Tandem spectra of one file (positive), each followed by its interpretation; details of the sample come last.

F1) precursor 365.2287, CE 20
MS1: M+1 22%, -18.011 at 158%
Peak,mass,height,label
1,43.0179,45.5,C2H3O+
2,55.0536,25.8,C4H7+
3,79.0529,25.0,C6H7+
4,145.0996,27.1,C11H13+
5,269.1874,27.8,C19H25O+
6,299.1989,39.8,C20H27O2+
7,311.1995,37.6,
8,329.2079,100.0,C21H29O3+
9,330.2102,34.7,
10,347.2175,94.2,
Assignment: Ion formula C21H33O5+; adduct and structure open. Estimated probability 0.98. Elutes at 532 s.
Structure candidates for C21H32O5 [M+H]+, most likely first: 20alpha-Dihydrocortisol, CC12CCC(=O)C=C1CCC1C2C(O)CC2(C)C1CCC2(O)C(O)CO: 0.25 | other: 0.75

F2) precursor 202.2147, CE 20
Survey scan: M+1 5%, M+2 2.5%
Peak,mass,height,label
1,43.0554,35.4,
2,43.0612,25.4,
3,44.0489,73.3,C2H6N+
4,44.0576,16.5,
5,57.0688,100.0,C4H9+
6,62.0598,40.1,C2H8NO+
7,71.0849,17.0,C5H11+
8,115.0532,23.8,
9,116.9647,18.6,
10,202.2149,42.1,precursor
Assignment: Ion formula C12H28NO+; adduct and structure open. Estimated probability 0.94. Elutes at 549 s.

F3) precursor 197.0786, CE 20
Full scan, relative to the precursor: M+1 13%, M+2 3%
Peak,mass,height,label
1,43.0180,32.6,C2H3O+
2,50.0147,66.3,C4H2+•
3,65.0381,68.4,C5H5+
4,108.0563,100.0,C7H8O+•
5,151.0736,40.8,C9H11O2+
6,153.1158,49.0,
7,154.0632,42.8,
8,155.0638,44.9,
9,181.0991,39.8,
10,197.0805,59.2,precursor
Assignment: Ion formula C10H13O4+; adduct and structure open. Estimated probability 0.92. Elutes at 578 s.
Structure candidates for C10H12O4 [M+H]+, most likely first: Cantharidin, CC12C(=O)OC(=O)C1(C)C1CCC2O1: 0.30 | Xanthoxylin, COc1cc(O)c(C(C)=O)c(OC)c1: 0.03 | other: 0.67

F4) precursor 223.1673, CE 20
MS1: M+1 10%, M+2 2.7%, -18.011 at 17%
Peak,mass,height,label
1,41.0386,51.7,C3H5+
2,43.0527,25.9,
3,53.0014,28.1,C3HO+
4,53.0380,100.0,C4H5+
5,55.0536,86.3,C4H7+
6,67.0547,32.7,C5H7+
7,91.0545,55.5,C7H7+
8,93.0687,29.3,C7H9+
9,123.1149,23.6,
10,205.1539,23.2,
Assignment: Ion formula C14H23O2+; adduct and structure open. Estimated probability 0.97. Elutes at 582 s.

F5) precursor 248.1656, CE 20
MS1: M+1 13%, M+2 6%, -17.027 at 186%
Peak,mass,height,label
1,41.0382,63.8,C3H5+
2,43.0176,26.5,C2H3O+
3,55.0176,18.4,C3H3O+
4,55.0537,91.5,C4H7+
5,57.0328,19.0,C3H5O+
6,61.0101,76.6,C2H5S+
7,67.0537,18.0,C5H7+
8,69.0693,100.0,C5H9+
9,135.1158,37.8,C10H15+
10,153.1260,34.7,C10H17O+
Assignment: Tentative composition C12H26NO2S+. Estimated probability 0.61. Elutes at 532 s.

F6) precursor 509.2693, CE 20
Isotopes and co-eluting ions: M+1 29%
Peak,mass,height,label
1,119.0839,17.2,C9H11+
2,159.1160,16.6,C12H15+
3,173.1316,23.0,C13H17+
4,213.1638,15.9,
5,297.2190,32.2,C21H29O+
6,298.2215,16.2,
7,315.2299,100.0,C21H31O2+
8,316.2321,19.7,
9,333.2388,56.4,
10,334.2420,12.9,
Assignment: Ion formula C27H41O9+; adduct and structure open. Estimated probability 0.95. Elutes at 577 s.

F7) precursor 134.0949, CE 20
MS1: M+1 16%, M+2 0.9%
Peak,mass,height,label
1,42.0332,39.8,C2H4N+
2,51.0238,56.6,
3,53.0383,100.0,C4H5+
4,55.0547,33.1,C4H7+
5,67.0532,13.5,C5H7+
6,79.0540,15.9,C6H7+
7,91.0537,16.3,C7H7+
8,94.0658,21.1,
9,118.0637,12.0,C8H8N+
10,134.0939,29.5,precursor
Assignment: Ion formula C9H12N+; adduct and structure open. Possibly formed in the source. Estimated probability 0.97. Elutes at 522 s.

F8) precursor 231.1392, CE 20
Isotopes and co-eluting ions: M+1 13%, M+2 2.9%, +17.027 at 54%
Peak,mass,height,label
1,41.0388,21.8,C3H5+
2,43.0175,59.5,C2H3O+
3,43.0536,12.4,C3H7+
4,55.0538,65.4,C4H7+
5,57.0325,21.1,C3H5O+
6,57.0698,15.5,C4H9+
7,61.0101,100.0,C2H5S+
8,69.0693,96.6,C5H9+
9,83.0844,15.0,C6H11+
10,135.1152,15.4,C10H15+
Assignment: Ion formula C12H23O2S+; adduct and structure open. Estimated probability 0.95. Elutes at 532 s.

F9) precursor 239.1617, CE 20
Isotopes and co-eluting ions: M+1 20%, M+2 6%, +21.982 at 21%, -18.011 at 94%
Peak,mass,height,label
1,41.0381,33.7,C3H5+
2,43.0177,32.6,C2H3O+
3,45.0333,43.8,C2H5O+
4,55.0534,69.1,C4H7+
5,67.0542,50.6,C5H7+
6,69.0688,100.0,C5H9+
7,71.0475,35.4,
8,71.0861,34.8,
9,194.0942,30.9,
10,221.0854,52.2,
Assignment: Ion formula C14H23O3+; adduct and structure open. Estimated probability 0.92. Elutes at 567 s.

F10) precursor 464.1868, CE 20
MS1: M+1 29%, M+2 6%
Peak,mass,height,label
1,115.0533,5.7,C9H7+
2,137.0581,18.8,C8H9O2+
3,143.0469,6.4,
4,160.0504,7.1,
5,175.0735,8.3,C11H11O2+
6,203.0684,72.0,C12H11O3+
7,204.0720,6.7,
8,288.1569,100.0,C17H22NO3+
9,289.1596,14.5,
10,464.1870,33.8,precursor
Assignment: Likely formula C23H29NO9 ([M+H]+, ion C23H30NO9+). Class: Organooxygen compounds. Estimated probability 0.96. Elutes at 543 s.
Structure candidates for C23H29NO9 [M+H]+, most likely first: COc1cc(C=CC=CC(=O)N2CCCCC2)ccc1OC1OC(C(=O)O)C(O)C(O)C1O (in silico): 0.21 | COc1ccc(C=CC=CC(=O)N2CCCCC2)cc1OC1OC(C(=O)O)C(O)C(O)C1O (in silico): 0.03 | other: 0.76

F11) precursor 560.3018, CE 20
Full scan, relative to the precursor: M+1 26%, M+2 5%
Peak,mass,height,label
1,227.1790,17.3,
2,253.1927,36.0,C19H25+
3,267.2081,18.5,C20H27+
4,283.2005,23.4,
5,295.2011,33.6,
6,296.2051,20.8,C13H30NO6+
7,301.2154,24.8,
8,313.2130,87.6,
9,331.2241,100.0,C21H31O3+
10,349.2354,18.1,C21H33O4+
Assignment: Ion formula C27H46NO11+; adduct and structure open. Class: Steroids and steroid derivatives. Estimated probability 0.92. Elutes at 551 s.

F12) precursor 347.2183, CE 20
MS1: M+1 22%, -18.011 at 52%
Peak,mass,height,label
1,145.0986,13.9,
2,149.1306,14.2,C11H17+
3,225.1618,14.5,C17H21+
4,239.1744,11.6,
5,251.1787,11.2,
6,269.1866,12.5,
7,293.1853,15.3,
8,329.2083,37.7,C21H29O3+
9,330.2096,16.4,
10,347.2177,100.0,precursor
Assignment: Ion formula C21H31O4+; adduct and structure open. Estimated probability 1.00. Elutes at 554 s.
Structure candidates for C21H30O4 [M+H]+, most likely first: Corticosterone, CC12CCC(=O)C=C1CCC1C2C(O)CC2(C)C(C(=O)CO)CCC12: 0.09 | CC(=O)C1CCC2C3=CC(=O)C4CC(O)C(O)CC4(C)C3CCC12C: 0.05 | other: 0.86

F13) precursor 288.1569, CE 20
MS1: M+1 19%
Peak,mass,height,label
1,41.0382,47.0,C3H5+
2,53.0381,36.2,C4H5+
3,55.0168,31.3,C3H3O+
4,115.0542,45.1,C9H7+
5,144.0791,69.1,C10H10N+
6,160.0497,38.4,
7,203.0686,100.0,C12H11O3+
8,253.1931,29.1,
9,271.1404,26.4,
10,288.1559,62.8,precursor
Assignment: Ion formula C17H22NO3+; adduct and structure open. Estimated probability 0.97. Elutes at 559 s.

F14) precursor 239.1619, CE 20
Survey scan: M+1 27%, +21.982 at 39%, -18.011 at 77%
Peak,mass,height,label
1,41.0378,70.3,C3H5+
2,43.0168,47.3,C2H3O+
3,43.0540,92.5,C3H7+
4,44.0486,22.6,
5,45.0334,100.0,C2H5O+
6,53.0372,26.0,C4H5+
7,55.0538,84.1,C4H7+
8,67.0557,30.5,
9,168.0930,23.9,
10,194.0935,28.4,
Assignment: Ion formula C14H23O3+; adduct and structure open. Estimated probability 0.94. Elutes at 535 s.

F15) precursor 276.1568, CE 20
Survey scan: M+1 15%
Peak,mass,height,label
1,41.0378,51.3,C3H5+
2,51.0229,25.0,C4H3+
3,53.0387,65.2,C4H5+
4,55.0540,24.3,C4H7+
5,103.0542,27.0,C8H7+
6,123.0433,56.9,C7H7O2+
7,131.0481,100.0,C9H7O+
8,138.0904,33.6,C8H12NO+
9,141.0676,22.1,
10,276.1563,64.9,precursor
Assignment: Ion formula C16H22NO3+; adduct and structure open. Estimated probability 0.98. Elutes at 521 s.

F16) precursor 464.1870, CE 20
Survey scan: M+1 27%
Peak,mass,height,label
1,115.0524,4.7,
2,137.0584,15.2,C8H9O2+
3,175.0726,4.9,
4,203.0687,31.6,C12H11O3+
5,204.0717,7.7,
6,253.1929,11.2,C19H25+
7,271.2033,8.9,C19H27O+
8,288.1566,100.0,C17H22NO3+
9,289.1596,16.8,
10,447.2337,15.0,
Assignment: Likely formula C23H29NO9 ([M+H]+, ion C23H30NO9+). Class: Organooxygen compounds. Estimated probability 0.92. Elutes at 564 s.
Structure candidates for C23H29NO9 [M+H]+, most likely first: COc1cc(C=CC=CC(=O)N2CCCCC2)ccc1OC1OC(C(=O)O)C(O)C(O)C1O (in silico): 0.20 | other: 0.80

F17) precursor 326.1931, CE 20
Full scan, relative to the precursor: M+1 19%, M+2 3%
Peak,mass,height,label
1,53.0383,11.4,C4H5+
2,60.0803,40.4,C3H10N+
3,85.0275,85.5,C4H5O2+
4,165.0894,53.5,C10H13O2+
5,166.0933,9.3,
6,183.0997,100.0,C10H15O3+
7,184.1026,10.7,
8,267.1205,60.6,C14H19O5+
9,268.1226,9.9,
10,326.1925,74.3,precursor
Assignment: Level 3: CAR 10:3;O | C17H27NO5 | [M+H]+. Elutes at 522 s.

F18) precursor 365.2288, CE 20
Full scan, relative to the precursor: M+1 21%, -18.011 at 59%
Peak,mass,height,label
1,43.0176,42.9,C2H3O+
2,67.0545,28.0,C5H7+
3,130.0759,21.2,C10H10+•
4,143.0853,24.7,C11H11+
5,225.1626,30.7,
6,311.1982,22.0,C21H27O2+
7,317.2096,18.3,C20H29O3+
8,329.2081,100.0,C21H29O3+
9,347.2191,50.4,C21H31O4+
10,348.2217,34.2,
Assignment: Ion formula C21H33O5+; adduct and structure open. Estimated probability 1.00. Elutes at 553 s.
Structure candidates for C21H32O5 [M+H]+, most likely first: Tetrahydrocortisone, CC12CCC(O)CC1CCC1C2C(=O)CC2(C)C1CCC2(O)C(=O)CO: 0.17 | 5beta-dihydrocortisol, CC12CCC(=O)CC1CCC1C2C(O)CC2(C)C1CCC2(O)C(=O)CO: 0.08 | 20alpha-Dihydrocortisol, CC12CCC(=O)C=C1CCC1C2C(O)CC2(C)C1CCC2(O)C(O)CO: 0.06 | other: 0.69

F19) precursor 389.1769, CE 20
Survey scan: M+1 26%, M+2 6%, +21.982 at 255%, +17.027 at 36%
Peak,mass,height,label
1,55.0179,15.6,C3H3O+
2,57.0333,21.5,C3H5O+
3,69.0696,14.0,C5H9+
4,111.0443,14.8,
5,121.0635,16.3,C8H9O+
6,149.1313,20.5,C11H17+
7,153.1249,13.8,
8,177.1266,21.3,C12H17O+
9,195.1369,100.0,C12H19O2+
10,213.1487,14.5,
Assignment: Ion formula C18H29O9+; adduct and structure open. Estimated probability 0.95. Elutes at 559 s.

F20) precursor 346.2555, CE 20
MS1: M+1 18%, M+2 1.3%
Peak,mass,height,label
1,55.0540,14.4,C4H7+
2,60.0801,21.0,C3H10N+
3,69.0695,22.8,C5H9+
4,85.0279,36.5,C4H5O2+
5,145.0481,14.4,C6H9O4+
6,149.1309,13.4,C11H17+
7,167.1402,15.5,
8,273.1650,34.7,
9,311.1988,23.3,
10,346.2554,100.0,precursor
Assignment: Level 3: CAR 11:0;O | C18H35NO5 | [M+H]+. Elutes at 538 s.

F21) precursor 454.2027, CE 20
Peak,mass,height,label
1,86.0958,10.3,C5H12N+
2,112.0747,5.6,C6H10NO+
3,123.0424,7.0,C7H7O2+
4,131.0473,4.4,C9H7O+
5,276.1564,14.9,
6,277.1609,20.3,
7,278.1725,100.0,C16H24NO3+
8,279.1764,17.1,
9,279.1888,8.7,
10,454.2041,5.7,precursor
Assignment: Likely formula C22H31NO9 ([M+H]+, ion C22H32NO9+). Estimated probability 0.90. Elutes at 526 s.
Structure candidates for C22H31NO9 [M+H]+, most likely first: O=C(O)C1OC(Oc2cc(CCCCC(=O)N3CCCCC3)ccc2O)C(O)C(O)C1O (in silico): 0.08 | O=C(O)C1OC(Oc2ccc(CCCCC(=O)N3CCCCC3)cc2O)C(O)C(O)C1O (in silico): 0.08 | other: 0.84

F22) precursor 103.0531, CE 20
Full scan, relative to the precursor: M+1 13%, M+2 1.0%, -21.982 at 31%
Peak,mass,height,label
1,50.0147,16.0,C4H2+•
2,51.0225,70.8,C4H3+
3,53.0383,100.0,C4H5+
4,55.0179,7.6,
5,61.0063,4.5,
6,77.0359,4.1,
7,103.0529,9.2,precursor
Assignment: Tentative composition C8H7+. Estimated probability 0.68. Elutes at 516 s.

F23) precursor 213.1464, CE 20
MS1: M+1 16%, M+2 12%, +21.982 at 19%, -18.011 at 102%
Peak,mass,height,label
1,43.0541,100.0,C3H7+
2,55.0567,20.5,
3,65.0383,16.3,C5H5+
4,67.0516,15.5,
5,77.0367,16.9,
6,83.0481,16.1,C5H7O+
7,111.0794,14.7,C7H11O+
8,142.0773,15.0,
9,159.1137,16.9,
10,196.0736,16.9,
Assignment: Ion formula C12H21O3+; adduct and structure open. Estimated probability 0.99. Elutes at 554 s.
Structure candidates for C12H20O3 [M+H]+, most likely first: Dihydrojasmonic Acid, CCCCCC1C(=O)CCC1CC(=O)O: 0.23 | other: 0.77

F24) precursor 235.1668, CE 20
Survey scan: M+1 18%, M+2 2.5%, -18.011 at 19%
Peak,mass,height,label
1,41.0389,25.5,C3H5+
2,43.0179,27.3,C2H3O+
3,43.0536,100.0,C3H7+
4,53.0376,31.2,C4H5+
5,55.0536,10.9,C4H7+
6,57.0687,12.6,C4H9+
7,69.0696,22.5,C5H9+
8,93.0690,12.3,C7H9+
9,161.0592,17.0,
10,161.1318,10.4,C12H17+
Assignment: Ion formula C15H23O2+; adduct and structure open. Estimated probability 0.97. Elutes at 524 s.

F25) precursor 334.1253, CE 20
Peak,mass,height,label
1,43.0537,14.3,C3H7+
2,115.0528,27.0,C9H7+
3,133.0639,7.9,C9H9O+
4,143.0482,11.1,C10H7O+
5,154.0605,15.0,C8H10O3+•
6,171.0425,7.4,C11H7O2+
7,173.0559,9.2,
8,197.0794,19.6,C10H13O4+
9,201.0529,100.0,C12H9O3+
10,202.0674,8.6,
Assignment: Ion formula C17H20NO6+; adduct and structure open. Estimated probability 0.92. Elutes at 573 s.

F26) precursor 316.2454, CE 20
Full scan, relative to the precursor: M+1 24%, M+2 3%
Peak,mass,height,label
1,43.0540,4.6,C3H7+
2,57.0696,7.6,C4H9+
3,60.0803,73.1,C3H10N+
4,71.0853,18.3,C5H11+
5,85.0279,87.9,C4H5O2+
6,144.1008,9.0,C7H14NO2+
7,155.1419,8.0,C10H19O+
8,257.1731,48.2,C14H25O4+
9,258.1750,8.8,
10,316.2455,100.0,precursor
Assignment: acylcarnitine; CAR 10:0; C17H33NO4; [M+H]+. The spectrum gives chain length, not branching or attachment site. Elutes at 566 s.

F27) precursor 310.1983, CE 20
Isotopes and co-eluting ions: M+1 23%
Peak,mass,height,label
1,55.0538,10.2,C4H7+
2,57.0331,4.2,C3H5O+
3,60.0802,29.4,C3H10N+
4,79.0538,5.9,C6H7+
5,85.0278,100.0,C4H5O2+
6,121.1001,4.3,C9H13+
7,251.1262,8.3,C14H19O4+
8,310.1989,18.8,precursor
Assignment: [M+H]+ of CAR 10:3, C17H27NO4 (rule-based lipid annotation). Elutes at 515 s.

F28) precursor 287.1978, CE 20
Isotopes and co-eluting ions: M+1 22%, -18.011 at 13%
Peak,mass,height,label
1,41.0383,9.7,C3H5+
2,55.0534,15.1,C4H7+
3,67.0537,10.6,C5H7+
4,105.0694,9.6,C8H9+
5,129.0682,10.6,C10H9+
6,229.1561,33.6,C16H21O+
7,230.1593,10.7,
8,243.1731,12.7,C17H23O+
9,269.1878,18.3,C19H25O+
10,287.1981,100.0,precursor
Assignment: Ion formula C19H27O2+; adduct and structure open. Estimated probability 0.98. Elutes at 578 s.

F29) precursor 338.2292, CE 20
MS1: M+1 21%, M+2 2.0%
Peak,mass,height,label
1,60.0803,37.2,C3H10N+
2,69.0700,4.2,C5H9+
3,79.0532,3.8,C6H7+
4,85.0278,37.5,C4H5O2+
5,149.1312,10.3,C11H17+
6,157.0478,4.9,C7H9O4+
7,177.1273,3.6,
8,279.1570,37.2,C16H23O4+
9,280.1593,6.6,
10,338.2287,100.0,precursor
Assignment: acylcarnitine; CAR 12:3; C19H31NO4; [M+H]+. Elutes at 547 s.

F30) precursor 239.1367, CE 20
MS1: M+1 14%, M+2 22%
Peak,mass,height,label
1,41.0381,13.3,C3H5+
2,43.0179,46.1,C2H3O+
3,45.0330,14.4,C2H5O+
4,55.0538,29.5,C4H7+
5,56.0489,12.3,C3H6N+
6,68.0495,10.3,C4H6N+
7,80.0499,9.2,C5H6N+
8,84.0803,16.7,C5H10N+
9,134.0952,100.0,C9H12N+
10,197.1269,33.4,C10H17N2O2+
Assignment: Likely formula C12H18N2O3 ([M+H]+, ion C12H19N2O3+). Class: Carboxylic acids and derivatives. Estimated probability 0.92. Elutes at 519 s.
Structure candidates for C12H18N2O3 [M+H]+, most likely first: CC(=O)NC(CCCCn1cccc1)C(=O)O (in silico): 0.12 | CC(=O)c1cccn1CCCCC(N)C(=O)O (in silico): 0.07 | other: 0.81

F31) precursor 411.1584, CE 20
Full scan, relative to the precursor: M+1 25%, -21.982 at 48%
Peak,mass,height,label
1,43.0187,6.8,
2,45.0342,9.5,
3,55.0539,6.8,C4H7+
4,60.0808,7.2,
5,69.0444,10.3,
6,128.0469,7.4,
7,135.0803,7.9,C9H11O+
8,219.1722,6.9,C15H23O+
9,235.1284,100.0,C12H20NaO3+
10,237.1105,7.3,C13H17O4+
Assignment: Ion formula C18H28NaO9+; adduct and structure open. Another ion of the same compound would help confirm this. Estimated probability 0.93. Elutes at 556 s.

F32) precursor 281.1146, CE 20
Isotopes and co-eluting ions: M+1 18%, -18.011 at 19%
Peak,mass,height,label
1,105.0695,16.8,C8H9+
2,107.0471,14.6,
3,133.0634,100.0,C9H9O+
4,149.0592,15.6,C9H9O2+
5,165.0685,15.4,C13H9+
6,166.0922,18.6,
7,215.0826,16.5,
8,245.0934,20.1,C18H13O+
9,263.1082,16.2,
10,281.1135,18.5,precursor
Assignment: Ion formula C18H17O3+; adduct and structure open. Estimated probability 0.99. Elutes at 533 s.

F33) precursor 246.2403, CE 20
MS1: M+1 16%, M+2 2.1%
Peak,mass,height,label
1,41.0380,25.7,C3H5+
2,42.0341,19.8,C2H4N+
3,43.0538,47.8,C3H7+
4,44.0496,31.3,C2H6N+
5,45.0333,10.7,C2H5O+
6,57.0694,45.3,C4H9+
7,88.0746,20.5,C4H10NO+
8,106.0852,14.2,C4H12NO2+
9,228.2325,13.7,
10,246.2405,100.0,precursor
Assignment: Likely formula C14H31NO2 ([M+H]+, ion C14H32NO2+). Estimated probability 0.75. Elutes at 544 s.
Structure candidates for C14H31NO2 [M+H]+, most likely first: 2-[decyl(2-hydroxyethyl)amino]ethanol, CCCCCCCCCCN(CCO)CCO: 0.10 | other: 0.90

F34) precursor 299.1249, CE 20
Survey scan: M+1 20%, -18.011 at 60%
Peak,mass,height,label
1,55.0175,13.6,C3H3O+
2,60.0799,11.7,
3,85.0279,26.5,C4H5O2+
4,105.0687,12.6,C8H9+
5,107.0481,100.0,C7H7O+
6,133.0639,89.4,C9H9O+
7,145.0636,27.4,C10H9O+
8,241.1419,23.9,
9,245.0940,13.5,C18H13O+
10,263.1042,33.6,C18H15O2+
Assignment: Enterolactone, O=C1OCC(Cc2cccc(O)c2)C1Cc1cccc(O)c1 or a close isomer (C18H18O4, [M+H]+). Estimated probability 0.92. Elutes at 524 s.
Structure candidates for C18H18O4 [M+H]+, most likely first: Enterolactone, O=C1OCC(Cc2cccc(O)c2)C1Cc1cccc(O)c1: 0.25 | 4,5-bis[(3-hydroxyphenyl)methyl]oxolan-3-one, O=C1COC(Cc2cccc(O)c2)C1Cc1cccc(O)c1: 0.04 | other: 0.71

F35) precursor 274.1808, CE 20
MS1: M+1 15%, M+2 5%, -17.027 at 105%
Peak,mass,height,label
1,41.0382,42.9,C3H5+
2,44.0491,21.3,C2H6N+
3,55.0537,100.0,C4H7+
4,57.0696,25.1,C4H9+
5,61.0102,39.5,C2H5S+
6,67.0537,59.4,C5H7+
7,69.0692,91.2,C5H9+
8,81.0688,40.8,C6H9+
9,169.1031,38.6,C10H17S+
10,229.1230,20.3,
Assignment: Likely formula C14H27NO2S ([M+H]+, ion C14H28NO2S+). Estimated probability 0.80. Elutes at 564 s.

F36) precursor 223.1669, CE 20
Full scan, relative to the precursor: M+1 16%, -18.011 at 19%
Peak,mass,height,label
1,41.0380,57.4,C3H5+
2,43.0540,100.0,C3H7+
3,55.0535,18.8,C4H7+
4,57.0692,13.2,C4H9+
5,67.0535,24.3,C5H7+
6,69.0683,11.0,
7,71.0857,22.7,C5H11+
8,79.0537,22.8,C6H7+
9,81.0698,12.5,C6H9+
10,205.1542,9.0,
Assignment: Ion formula C14H23O2+; adduct and structure open. Estimated probability 0.97. Elutes at 547 s.

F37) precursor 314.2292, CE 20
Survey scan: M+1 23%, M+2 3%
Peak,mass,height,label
1,55.0176,8.1,C3H3O+
2,60.0803,47.9,C3H10N+
3,69.0693,13.0,C5H9+
4,73.0281,6.5,C3H5O2+
5,85.0276,100.0,C4H5O2+
6,153.1257,13.2,C10H17O+
7,157.0480,15.6,C7H9O4+
8,255.1566,48.2,C14H23O4+
9,256.1600,6.4,
10,314.2294,78.9,precursor
Assignment: Lipid: CAR 10:1 (C17H31NO4, [M+H]+). Elutes at 547 s.

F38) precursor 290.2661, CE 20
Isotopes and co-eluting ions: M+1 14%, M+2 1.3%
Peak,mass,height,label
1,41.0381,77.8,C3H5+
2,43.0542,55.2,C3H7+
3,44.0490,47.6,C2H6N+
4,45.0328,21.0,C2H5O+
5,55.0540,23.4,C4H7+
6,57.0315,26.7,
7,57.0693,65.1,C4H9+
8,67.0535,39.4,C5H7+
9,228.2298,62.3,C14H30NO+
10,290.2665,100.0,precursor
Assignment: Tentative composition C16H36NO3+. Estimated probability 0.85. Elutes at 552 s.

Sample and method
Organism: Homo sapiens
Acquired on: Bruker TIMS tof MS
Study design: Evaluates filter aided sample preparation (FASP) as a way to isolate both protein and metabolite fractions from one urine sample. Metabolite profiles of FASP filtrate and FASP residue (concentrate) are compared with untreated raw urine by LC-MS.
Run details: material: urine; extract: FASP residue (concentrate); chromatography: Reversed phase; Bruker Intensity Solo 1.8 C18-2 (2.1 × 100 mm 1.8 μm 90 Å)
Data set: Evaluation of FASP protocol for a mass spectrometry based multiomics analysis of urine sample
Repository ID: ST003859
